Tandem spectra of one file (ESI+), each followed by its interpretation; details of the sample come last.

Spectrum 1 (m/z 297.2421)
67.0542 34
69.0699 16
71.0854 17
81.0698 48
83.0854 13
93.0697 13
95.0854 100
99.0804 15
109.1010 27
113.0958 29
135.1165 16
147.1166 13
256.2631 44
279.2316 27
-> Composition C18H33O3+; not identified further. (p = 1.00). Eluted at 601 s.

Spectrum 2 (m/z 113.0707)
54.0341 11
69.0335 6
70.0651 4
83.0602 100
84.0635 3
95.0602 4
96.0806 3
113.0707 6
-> Fragment formulas: 83.0602 C4H7N2+, 69.0335 C4H5O+, 54.0341 C3H4N+. Composition C5H9N2O+; not identified further. (p = 1.00). Eluted at 606 s.
Structure candidates for C5H8N2O [M+H]+, most likely first: 2H-pyrimidin-1-ylmethanol, OCN1C=CC=NC1 (24%) | N#CCCN1COC1 (in silico) (3%) | not listed (73%)

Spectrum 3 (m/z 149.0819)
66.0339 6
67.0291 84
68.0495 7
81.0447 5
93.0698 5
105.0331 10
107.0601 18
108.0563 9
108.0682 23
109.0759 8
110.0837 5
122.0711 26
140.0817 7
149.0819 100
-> Composition C7H9N4+; not identified further. (p = 1.00). Eluted at 601 s.

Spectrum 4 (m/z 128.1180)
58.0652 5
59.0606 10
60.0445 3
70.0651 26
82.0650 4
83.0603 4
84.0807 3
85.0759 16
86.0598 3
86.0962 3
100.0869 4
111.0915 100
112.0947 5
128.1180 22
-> Assigned ions: 111.0915 C6H11N2+, 85.0759 C4H9N2+, 70.0651 C4H8N+, 59.0606 C2H7N2+. Composition C6H14N3+; not identified further. (p = 1.00). Eluted at 609 s.
Structure candidates for C6H13N3 [M+H]+, most likely first: 2-(2-methyl-4,5-dihydroimidazol-1-yl)ethanamine, CC1=NCCN1CCN (10%) | not listed (90%)

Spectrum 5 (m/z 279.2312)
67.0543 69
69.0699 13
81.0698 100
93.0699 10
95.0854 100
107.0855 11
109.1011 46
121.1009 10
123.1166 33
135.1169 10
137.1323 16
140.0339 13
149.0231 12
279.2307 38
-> Composition C18H31O2+; not identified further. Likely class: Fatty Acyls. (p = 1.00). Eluted at 605 s.

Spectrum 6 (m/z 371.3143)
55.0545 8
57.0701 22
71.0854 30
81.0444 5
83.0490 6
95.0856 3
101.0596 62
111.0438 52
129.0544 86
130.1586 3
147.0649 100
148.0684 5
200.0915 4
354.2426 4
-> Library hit: Di(2-ethylhexyl) adipate; C22H42O4; [M+H]+; C(C)C(CCCC)COC(=O)CCCCC(=O)OCC(CC)CCCC. Eluted at 608 s.

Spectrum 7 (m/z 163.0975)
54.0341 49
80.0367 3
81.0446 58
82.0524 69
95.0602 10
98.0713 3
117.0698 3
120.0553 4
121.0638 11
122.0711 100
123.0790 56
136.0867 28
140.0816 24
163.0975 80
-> Composition C8H11N4+; not identified further. (p = 1.00). Eluted at 606 s.

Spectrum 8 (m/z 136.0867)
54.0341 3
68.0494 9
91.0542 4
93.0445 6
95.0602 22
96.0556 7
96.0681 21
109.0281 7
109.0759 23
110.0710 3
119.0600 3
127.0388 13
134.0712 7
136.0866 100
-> Composition C7H10N3+; not identified further. (p = 1.00). Eluted at 609 s.

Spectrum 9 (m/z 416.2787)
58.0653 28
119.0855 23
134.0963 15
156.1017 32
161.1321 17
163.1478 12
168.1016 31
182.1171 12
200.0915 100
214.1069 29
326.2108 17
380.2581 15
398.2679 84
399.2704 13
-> Level 3: related to the [M+H]+ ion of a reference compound, CCC(C)c1c(O)c(C(=O)C2C3C(C)CC(C)CC3C=CC2C2(C)OC2C)c(O)n1C, with -CH2 (-14.0157 Da). Ion C25H38NO4+, neutral C25H37NO4. Likely change: one CH2 fewer (demethylated form or lower homolog). Treat the relationship as a lead only. Eluted at 606 s.

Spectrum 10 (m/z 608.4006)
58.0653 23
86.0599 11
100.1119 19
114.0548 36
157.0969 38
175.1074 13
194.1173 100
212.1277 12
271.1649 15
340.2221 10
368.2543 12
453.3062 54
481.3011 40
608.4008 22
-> Assigned ions: 481.3011 C24H41N4O6+, 453.3062 C23H41N4O5+, 194.1173 C11H16NO2+, 157.0969 C7H13N2O2+. C31H54N5O7+; most likely C31H53N5O7 as [M+H]+. No structure assigned. Likely class: Peptidomimetics. (p = 1.00). Eluted at 602 s.
Structure candidates for C31H53N5O7 [M+H]+, most likely first: CCC(C)C1NC(=O)C2CCCN2C(=O)C(C(C)CC)OC(=O)CCNC(=O)C(C)N(C)C(=O)C(C(C)CC)N(C)C1=O (7%) | CCC(C)C1N=C(O)C2CCCN2C(=O)C(CC(C)C)OC(=O)CCN=C(O)C(C)N(C)C(=O)C(C(C)CC)N(C)C1=O (6%) | not listed (87%)

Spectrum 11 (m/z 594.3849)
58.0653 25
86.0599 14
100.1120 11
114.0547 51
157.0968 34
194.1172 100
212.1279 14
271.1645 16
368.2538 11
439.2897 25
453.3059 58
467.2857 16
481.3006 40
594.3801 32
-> Fragments: 481.3006 C24H41N4O6+, 453.3059 C23H41N4O5+, 194.1172 C11H16NO2+, 114.0547 C5H8NO2+. C30H52N5O7+; most likely C30H51N5O7 as [M+H]+. No structure assigned. (p = 0.98). Eluted at 595 s.
Structure candidates for C30H51N5O7 [M+H]+, most likely first: Destruxin B, CCC(C)C1N=C(O)C2CCCN2C(=O)C(CC(C)C)OC(=O)CCN=C(O)C(C)N(C)C(=O)C(C(C)C)N(C)C1=O (30%) | Bursaphelocide-B, CCC(C)C1N=C(O)C2CCCN2C(=O)C(C(C)CC)OC(=O)CCN=C(O)C(C)N(C)C(=O)C(C(C)C)N(C)C1=O (5%) | CCC(C)C1OC(=O)CCNC(=O)C(C)N(C)C(=O)C(C(C)C)N(C)C(=O)C(CC(C)C)NC(=O)C2CCCN2C1=O (3%) | not listed (62%)

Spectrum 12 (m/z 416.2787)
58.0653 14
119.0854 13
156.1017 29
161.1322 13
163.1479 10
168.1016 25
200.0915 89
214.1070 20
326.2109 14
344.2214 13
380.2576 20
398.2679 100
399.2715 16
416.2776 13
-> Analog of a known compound (CCC(C)c1c(O)c(C(=O)C2C3C(C)CC(C)CC3C=CC2C2(C)OC2C)c(O)n1C); mass difference -14.0157, -CH2. That gives C25H37NO4 ([M+H]+). Suggests one CH2 fewer (demethylated form or lower homolog). Treat the relationship as a lead only. Eluted at 594 s.

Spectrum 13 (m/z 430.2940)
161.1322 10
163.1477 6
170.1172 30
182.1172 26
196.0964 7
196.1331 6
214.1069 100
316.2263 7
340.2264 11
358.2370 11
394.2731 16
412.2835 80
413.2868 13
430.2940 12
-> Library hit: CCC(C)c1c(O)c(C(=O)C2C3C(C)CC(C)CC3C=CC2C2(C)OC2C)c(O)n1C; C26H39NO4; [M+H]+. Eluted at 594 s.

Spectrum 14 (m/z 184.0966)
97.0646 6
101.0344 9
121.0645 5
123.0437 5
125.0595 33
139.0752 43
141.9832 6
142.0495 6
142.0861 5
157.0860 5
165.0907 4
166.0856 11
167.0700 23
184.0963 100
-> Main product ions: 167.0700 C9H11O3+, 139.0752 C8H11O2+, 125.0595 C7H9O2+. C9H14NO3+; most likely C9H13NO3 as [M+H]+. No structure assigned. (p = 0.90). Eluted at 604 s.
Structure candidates for C9H13NO3 [M+H]+, most likely first: 3-Aipta, CC(=O)C1=C(O)C(C(C)C)NC1=O (15%) | not listed (85%)

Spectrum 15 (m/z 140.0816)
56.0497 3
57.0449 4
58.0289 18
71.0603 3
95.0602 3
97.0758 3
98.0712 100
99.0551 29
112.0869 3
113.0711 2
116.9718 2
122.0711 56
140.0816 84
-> Fragment formulas: 122.0711 C6H8N3+, 99.0551 C4H7N2O+, 98.0712 C4H8N3+. Composition C6H10N3O+; not identified further. (p = 0.99). Eluted at 606 s.

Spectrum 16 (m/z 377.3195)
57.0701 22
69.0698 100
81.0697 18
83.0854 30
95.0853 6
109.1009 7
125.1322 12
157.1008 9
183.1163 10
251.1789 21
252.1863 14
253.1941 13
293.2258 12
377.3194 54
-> Fragments: 83.0854 C6H11+, 69.0698 C5H9+, 57.0701 C4H9+. Composition C28H41+; not identified further. (p = 1.00). Eluted at 596 s.

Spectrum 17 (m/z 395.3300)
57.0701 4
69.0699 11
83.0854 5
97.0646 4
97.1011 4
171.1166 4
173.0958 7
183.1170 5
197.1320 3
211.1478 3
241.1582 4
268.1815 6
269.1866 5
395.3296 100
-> Assigned ions: 183.1170 C14H15+, 173.0958 C12H13O+, 83.0854 C6H11+, 69.0699 C5H9+. Ion formula probably C28H43O+. (p = 0.78). Eluted at 604 s.

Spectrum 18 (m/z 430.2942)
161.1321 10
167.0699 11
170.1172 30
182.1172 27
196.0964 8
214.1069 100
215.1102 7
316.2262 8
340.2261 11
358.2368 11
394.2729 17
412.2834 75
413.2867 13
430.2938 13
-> C26H39NO4, [M+H]+, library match (level 2). SMILES CCC(C)c1c(O)c(C(=O)C2C3C(C)CC(C)CC3C=CC2C2(C)OC2C)c(O)n1C. Eluted at 605 s.

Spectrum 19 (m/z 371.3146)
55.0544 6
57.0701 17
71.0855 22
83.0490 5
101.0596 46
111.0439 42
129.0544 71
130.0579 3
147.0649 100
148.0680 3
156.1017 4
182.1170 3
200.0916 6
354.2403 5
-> Fragment formulas: 147.0649 C6H11O4+, 129.0544 C6H9O3+, 101.0596 C5H9O2+. Di(2-ethylhexyl) adipate, C22H42O4, [M+H]+, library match (level 2). SMILES CCCCC(CC)COC(=O)CCCCC(=O)OCC(CC)CCCC. Eluted at 595 s.

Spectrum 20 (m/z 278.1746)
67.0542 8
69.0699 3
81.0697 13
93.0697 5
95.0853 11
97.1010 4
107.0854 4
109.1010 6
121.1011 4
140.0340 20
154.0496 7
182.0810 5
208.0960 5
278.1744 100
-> Fragments: 154.0496 C7H8NO3+, 140.0340 C6H6NO3+, 109.1010 C8H13+, 95.0853 C7H11+, 81.0697 C6H9+, 67.0542 C5H7+. C16H24NO3+; most likely C16H23NO3 as [M+H]+. No structure assigned. (p = 0.99). Eluted at 607 s.
Structure candidates for C16H23NO3 [M+H]+, most likely first: Cordypyridone B, C=CC1(C)CC(C)CC(C)C1c1c(O)ccn(O)c1=O (18%) | CC1CC(C)C2c3c(ccn(O)c3=O)OC(C)C2(C)C1 (8%) | Asperpyridone A, COn1ccc2c(c1=O)C1C(C)CC(C)CC1C(C)O2 (4%) | Hypocrellutin A, CC1CC(C)C2c3c(ccn(O)c3=O)OC(C)(C1)C2C (4%) | Methyl pyridoxatin, C=CC1CC(C)CC(C)C1c1c(O)ccn(OC)c1=O (3%) | not listed (63%)

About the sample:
Organism or sample type: Alternaria
MS platform: Q Exactive
This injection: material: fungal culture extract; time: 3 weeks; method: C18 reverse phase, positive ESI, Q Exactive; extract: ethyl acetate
Title: Chemical and Genetic Fungal Diversity
